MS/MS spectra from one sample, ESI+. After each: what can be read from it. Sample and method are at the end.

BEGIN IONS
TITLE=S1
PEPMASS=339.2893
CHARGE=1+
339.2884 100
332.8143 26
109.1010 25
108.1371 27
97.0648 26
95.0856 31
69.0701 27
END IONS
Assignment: Ion formula C21H39O3+; adduct and structure open. Estimated probability 0.98. Eluted at 877 s. Collision energy 30.
Structure candidates for C21H38O3 [M+H]+, most likely first: 39% Glycidyl oleate, CCCCCCCCC=CCCCCCCCC(=O)OCC1CO1 | 61% other
Peaks: 69.0701 C5H9+ | 95.0856 C7H11+ | 97.0648 C6H9O+ | 109.1010 C8H13+ | 339.2884 C21H39O3+ (precursor)

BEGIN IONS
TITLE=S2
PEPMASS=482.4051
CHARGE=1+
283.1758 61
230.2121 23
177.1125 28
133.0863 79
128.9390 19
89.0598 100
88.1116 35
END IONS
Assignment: Ion formula C25H56NO7+; adduct and structure open. Class: Organooxygen compounds. Estimated probability 0.98. Eluted at 878 s. Collision energy 30.

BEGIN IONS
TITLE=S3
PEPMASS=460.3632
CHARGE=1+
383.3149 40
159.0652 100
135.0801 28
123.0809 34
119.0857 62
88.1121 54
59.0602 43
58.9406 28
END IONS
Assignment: Ion formula C25H50NO6+; adduct and structure open. Estimated probability 0.96. Eluted at 879 s. Collision energy 30.
Peaks: 119.0857 C9H11+ | 123.0809 C8H11O+ | 135.0801 C9H11O+ | 159.0652 C7H11O4+ | 383.3149 C23H43O4+ (C2H7NO2 lost)

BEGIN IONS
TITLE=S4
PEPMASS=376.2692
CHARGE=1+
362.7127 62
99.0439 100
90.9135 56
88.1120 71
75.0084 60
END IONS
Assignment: Ion formula C19H38NO6+; adduct and structure open. Estimated probability 0.91. Eluted at 880 s. Collision energy 30.
Peaks: 75.0084 C2H3O3+ | 88.1120 C5H14N+ | 99.0439 C5H7O2+

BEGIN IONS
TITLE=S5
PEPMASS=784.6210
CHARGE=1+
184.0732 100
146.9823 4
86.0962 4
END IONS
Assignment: Likely formula C45H86NO7P ([M+H]+, ion C45H87NO7P+). Class: Glycerophospholipids. Estimated probability 0.92. Eluted at 881 s. Collision energy 30.
Peaks: 86.0962 C5H12N+ | 184.0732 C5H15NO4P+

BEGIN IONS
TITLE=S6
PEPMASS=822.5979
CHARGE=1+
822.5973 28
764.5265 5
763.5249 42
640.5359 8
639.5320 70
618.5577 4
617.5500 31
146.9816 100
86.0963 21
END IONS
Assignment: Tentative composition C45H86NNaO8P+. Eluted at 881 s. Collision energy 30.
Peaks: 86.0963 C5H12N+ | 146.9816 C2H5NaO4P+ | 617.5500 C40H73O4+ | 763.5249 C42H77NaO8P+ (C3H9N lost) | 822.5973 C45H86NNaO8P+ (precursor)

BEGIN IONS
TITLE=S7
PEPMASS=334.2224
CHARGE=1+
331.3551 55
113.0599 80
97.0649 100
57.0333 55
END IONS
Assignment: Ion formula C16H32NO6+; adduct and structure open. Estimated probability 0.90. Eluted at 881 s. Collision energy 30.
Peaks: 57.0333 C3H5O+ | 97.0649 C6H9O+ | 113.0599 C6H9O2+

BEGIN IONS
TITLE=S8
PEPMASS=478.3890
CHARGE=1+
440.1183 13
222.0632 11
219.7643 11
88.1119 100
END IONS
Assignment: Ion formula C29H52NO4+; adduct and structure open. Class: Steroids and steroid derivatives. Estimated probability 0.91. Eluted at 881 s. Collision energy 30.
Peaks: 88.1119 C5H14N+

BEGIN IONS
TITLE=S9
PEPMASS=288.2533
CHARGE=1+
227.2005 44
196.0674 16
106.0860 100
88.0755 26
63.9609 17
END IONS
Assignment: Lauryl diethanolamide, CCCCCCCCCCCC(=O)N(CCO)CCO or a close isomer (C16H33NO3, [M+H]+). Class: Fatty Acyls. Estimated probability 0.97. Eluted at 881 s. Collision energy 30.
Structure candidates for C16H33NO3 [M+H]+, most likely first: 16% Lauryl diethanolamide, CCCCCCCCCCCC(=O)N(CCO)CCO | 84% other
Peaks: 88.0755 C4H10NO+ | 106.0860 C4H12NO2+ | 227.2005 C14H27O2+ (C2H7NO lost)

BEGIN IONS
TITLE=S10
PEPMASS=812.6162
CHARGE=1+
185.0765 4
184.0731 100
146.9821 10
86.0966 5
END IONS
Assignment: Likely formula C46H86NO8P ([M+H]+, ion C46H87NO8P+). Class: Glycerophospholipids. Estimated probability 0.97. Eluted at 881 s. Collision energy 30.
Peaks: 86.0966 C5H12N+ | 184.0731 C5H15NO4P+

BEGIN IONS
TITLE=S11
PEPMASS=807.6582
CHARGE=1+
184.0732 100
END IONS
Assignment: Ion formula C44H92N2O8P+; adduct and structure open. Class: Glycerophospholipids. Estimated probability 1.00. Eluted at 882 s. Collision energy 30.
Peaks: 184.0732 C5H15NO4P+

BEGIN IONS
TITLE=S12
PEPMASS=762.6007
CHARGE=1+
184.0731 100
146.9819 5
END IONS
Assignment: [M+H]+ of PC 34:0, C42H84NO8P. Estimated probability 0.99. Eluted at 882 s. Collision energy 30.
Peaks: 184.0731 C5H15NO4P+

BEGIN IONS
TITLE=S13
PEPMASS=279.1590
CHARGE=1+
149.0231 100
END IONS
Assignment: Ion formula C16H23O4+; adduct and structure open. Class: Benzene and substituted derivatives. Estimated probability 1.00. Eluted at 882 s. Collision energy 30.
Structure candidates for C16H22O4 [M+H]+, most likely first: 26% Dibutyl phthalate, CCCCOC(=O)c1ccccc1C(=O)OCCCC | 5% Octyl hydrogen phthalate, CCCCCCCCOC(=O)c1ccccc1C(=O)O | 4% Diisobutyl phthalate, CC(C)COC(=O)c1ccccc1C(=O)OCC(C)C | 65% other
Peaks: 149.0231 C8H5O3+

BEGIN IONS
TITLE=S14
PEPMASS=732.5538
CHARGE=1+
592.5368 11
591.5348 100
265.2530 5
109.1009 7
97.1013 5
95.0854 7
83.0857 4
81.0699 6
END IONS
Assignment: Lipid: PE 35:1 (C40H78NO8P, [M+H]+). Eluted at 883 s. Collision energy 30.
Peaks: 81.0699 C6H9+ | 83.0857 C6H11+ | 95.0854 C7H11+ | 97.1013 C7H13+ | 109.1009 C8H13+ | 265.2530 C18H33O+ | 591.5348 C38H71O4+

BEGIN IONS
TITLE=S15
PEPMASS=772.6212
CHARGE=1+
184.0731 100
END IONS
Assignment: Level 3: PC O-36:2 | C44H86NO7P | [M+H]+. Eluted at 883 s. Collision energy 30.
Peaks: 184.0731 C5H15NO4P+

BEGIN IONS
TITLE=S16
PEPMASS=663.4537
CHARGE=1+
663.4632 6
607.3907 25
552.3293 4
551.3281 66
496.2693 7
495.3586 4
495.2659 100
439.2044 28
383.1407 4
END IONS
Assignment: Putatively Tris(2,4-di-tert-butylphenyl)phosphate (C42H63O4P, [M+H]+): CC(C)(C)c1ccc(OP(=O)(Oc2ccc(C(C)(C)C)cc2C(C)(C)C)Oc2ccc(C(C)(C)C)cc2C(C)(C)C)c(C(C)(C)C)c1. Class: Organic phosphoric acids and derivatives. Eluted at 883 s. Collision energy 30.
Peaks: 383.1407 C22H24O4P+ | 495.2659 C30H40O4P+ | 551.3281 C34H48O4P+ | 607.3907 C38H56O4P+ (C4H8 lost)

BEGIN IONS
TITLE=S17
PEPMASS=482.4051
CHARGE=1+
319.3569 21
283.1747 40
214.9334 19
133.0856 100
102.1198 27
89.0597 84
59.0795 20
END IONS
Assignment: Likely formula C25H52O7 ([M+NH4]+, ion C25H56NO7+). Class: Organooxygen compounds. Estimated probability 0.95. Eluted at 884 s. Collision energy 30.
Structure candidates for C25H52O7 [M+NH4]+, most likely first: 30% CCCCCCCCCCCCCOCCOCCOCCOCCOCCOCCO | 4% CCCCCCCCCCCC(C)OCCOCCOCCOCCOCCOCCO (in silico) | 3% CC(C)CCCCCCCCCCOCCOCCOCCOCCOCCOCCO | 63% other
Peaks: 283.1747 C12H27O7+

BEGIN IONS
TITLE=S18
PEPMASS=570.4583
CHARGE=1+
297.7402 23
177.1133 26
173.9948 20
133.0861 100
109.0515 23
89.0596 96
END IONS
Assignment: Ion formula C29H64NO9+; adduct and structure open. Class: Organooxygen compounds. Estimated probability 0.97. Eluted at 884 s. Collision energy 30.
Peaks: 89.0596 C4H9O2+ | 133.0861 C6H13O3+

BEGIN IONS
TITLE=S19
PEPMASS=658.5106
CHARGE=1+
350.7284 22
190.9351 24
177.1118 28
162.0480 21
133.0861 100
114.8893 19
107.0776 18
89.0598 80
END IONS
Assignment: Likely formula C33H68O11 ([M+NH4]+, ion C33H72NO11+). Class: Organooxygen compounds. Estimated probability 0.90. Eluted at 884 s. Collision energy 30.
Structure candidates for C33H68O11 [M+NH4]+, most likely first: 30% C13-Alcohol-10-ethoxylate, CCCCCCCCCCCCCOCCOCCOCCOCCOCCOCCOCCOCCOCCOCCO | 4% CC(C)CCCCCCCCCCOCCOCCOCCOCCOCCOCCOCCOCCOCCOCCO | 66% other
Peaks: 89.0598 C4H9O2+ | 133.0861 C6H13O3+ | 177.1118 C8H17O4+

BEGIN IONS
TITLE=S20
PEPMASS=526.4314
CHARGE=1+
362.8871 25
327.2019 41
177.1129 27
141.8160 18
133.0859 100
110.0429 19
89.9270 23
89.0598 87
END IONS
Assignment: Likely formula C27H56O8 ([M+NH4]+, ion C27H60NO8+). Class: Organooxygen compounds. Estimated probability 0.95. Eluted at 885 s. Collision energy 30.
Structure candidates for C27H56O8 [M+NH4]+, most likely first: 19% CCCCCCCCCCCCCOCCOCCOCCOCCOCCOCCOCCO | 10% CCCCCCCCCCCC(C)OCCOCCOCCOCCOCCOCCOCCO (in silico) | 71% other

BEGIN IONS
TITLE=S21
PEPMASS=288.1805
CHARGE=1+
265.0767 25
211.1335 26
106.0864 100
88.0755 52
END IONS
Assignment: Ion formula C14H26NO5+; adduct and structure open. Estimated probability 0.98. Eluted at 886 s. Collision energy 30.
Peaks: 88.0755 C4H10NO+ | 106.0864 C4H12NO2+ | 211.1335 C12H19O3+ (C2H7NO2 lost)

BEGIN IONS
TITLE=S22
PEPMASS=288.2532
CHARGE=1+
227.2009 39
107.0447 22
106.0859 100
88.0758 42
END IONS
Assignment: Lauryl diethanolamide, CCCCCCCCCCCC(=O)N(CCO)CCO or a close isomer (C16H33NO3, [M+H]+). Class: Fatty Acyls. Estimated probability 0.98. Eluted at 887 s. Collision energy 30.
Structure candidates for C16H33NO3 [M+H]+, most likely first: 16% Lauryl diethanolamide, CCCCCCCCCCCC(=O)N(CCO)CCO | 84% other
Peaks: 88.0758 C4H10NO+ | 106.0859 C4H12NO2+ | 227.2009 C14H27O2+ (C2H7NO lost)

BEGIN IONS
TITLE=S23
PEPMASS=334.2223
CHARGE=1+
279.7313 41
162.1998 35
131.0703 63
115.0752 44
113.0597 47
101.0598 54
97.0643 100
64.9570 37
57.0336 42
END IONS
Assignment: Ion formula C16H32NO6+; adduct and structure open. Estimated probability 0.95. Eluted at 887 s. Collision energy 30.
Peaks: 57.0336 C3H5O+ | 97.0643 C6H9O+ | 101.0598 C5H9O2+ | 113.0597 C6H9O2+ | 115.0752 C6H11O2+ | 131.0703 C6H11O3+

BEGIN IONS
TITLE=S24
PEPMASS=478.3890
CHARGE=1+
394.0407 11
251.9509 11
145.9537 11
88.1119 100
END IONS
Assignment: Ion formula C29H52NO4+; adduct and structure open. Class: Steroids and steroid derivatives. Estimated probability 0.92. Eluted at 887 s. Collision energy 30.
Peaks: 88.1119 C5H14N+

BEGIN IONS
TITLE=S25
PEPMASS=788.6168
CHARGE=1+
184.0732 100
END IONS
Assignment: [M+H]+ of PC 36:1, C44H86NO8P (rule-based lipid annotation). Eluted at 888 s. Collision energy 30.
Peaks: 184.0732 C5H15NO4P+

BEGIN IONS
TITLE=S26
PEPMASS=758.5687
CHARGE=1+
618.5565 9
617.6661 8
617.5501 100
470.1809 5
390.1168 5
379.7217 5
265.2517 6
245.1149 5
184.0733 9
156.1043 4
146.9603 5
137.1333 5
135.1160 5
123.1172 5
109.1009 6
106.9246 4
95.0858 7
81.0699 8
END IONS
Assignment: Ion formula C42H81NO8P+; adduct and structure open. Class: Glycerophospholipids. Estimated probability 0.99. Eluted at 889 s. Collision energy 30.
Peaks: 81.0699 C6H9+ | 95.0858 C7H11+ | 109.1009 C8H13+ | 123.1172 C9H15+ | 135.1160 C10H15+ | 137.1333 C10H17+ | 184.0733 C5H15NO4P+ | 245.1149 C8H22O6P+ | 265.2517 C18H33O+ | 617.5501 C40H73O4+ | 618.5565 C36H77NO4P+

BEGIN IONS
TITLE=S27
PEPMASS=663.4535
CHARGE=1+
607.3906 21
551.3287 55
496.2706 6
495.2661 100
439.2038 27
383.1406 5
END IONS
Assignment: Level 2: Tris(2,4-di-tert-butylphenyl)phosphate | C42H63O4P | [M+H]+ | CC(C)(C)c1ccc(OP(=O)(Oc2ccc(C(C)(C)C)cc2C(C)(C)C)Oc2ccc(C(C)(C)C)cc2C(C)(C)C)c(C(C)(C)C)c1. Compound class: Organic acids and derivatives / Organic phosphoric acids and derivatives. Eluted at 889 s. Collision energy 30.
Peaks: 383.1406 C22H24O4P+ | 439.2038 C26H32O4P+ | 495.2661 C30H40O4P+ | 551.3287 C34H48O4P+ | 607.3906 C38H56O4P+ (C4H8 lost)

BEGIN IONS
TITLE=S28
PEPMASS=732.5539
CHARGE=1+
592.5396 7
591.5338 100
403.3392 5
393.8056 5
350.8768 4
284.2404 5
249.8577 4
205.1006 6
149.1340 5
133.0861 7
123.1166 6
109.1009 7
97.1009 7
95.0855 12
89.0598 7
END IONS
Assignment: phosphatidylethanolamine; PE 35:1; C40H78NO8P; [M+H]+. Eluted at 890 s. Collision energy 30.
Peaks: 95.0855 C7H11+ | 97.1009 C7H13+ | 109.1009 C8H13+ | 123.1166 C9H15+ | 205.1006 C16H13+ | 591.5338 C38H71O4+

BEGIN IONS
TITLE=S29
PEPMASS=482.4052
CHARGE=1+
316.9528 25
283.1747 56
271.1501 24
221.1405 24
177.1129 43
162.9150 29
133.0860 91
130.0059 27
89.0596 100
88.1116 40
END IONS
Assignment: Ion formula C25H56NO7+; adduct and structure open. Class: Organooxygen compounds. Estimated probability 0.98. Eluted at 890 s. Collision energy 30.
Peaks: 283.1747 C12H27O7+

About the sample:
Species: Caenorhabditis elegans
Acquired on: Thermo Orbitrap ID-X Tribrid
Genotype: osm-8(dr170) mutant
Time: day 1 adult
Medium: NGM plates with OP50, 51 mM NaCl
Method: positive mode lipidomics, C18
Material: whole worms (day 1 adults)
Sample: sample source: C.Elegans tissue
Study: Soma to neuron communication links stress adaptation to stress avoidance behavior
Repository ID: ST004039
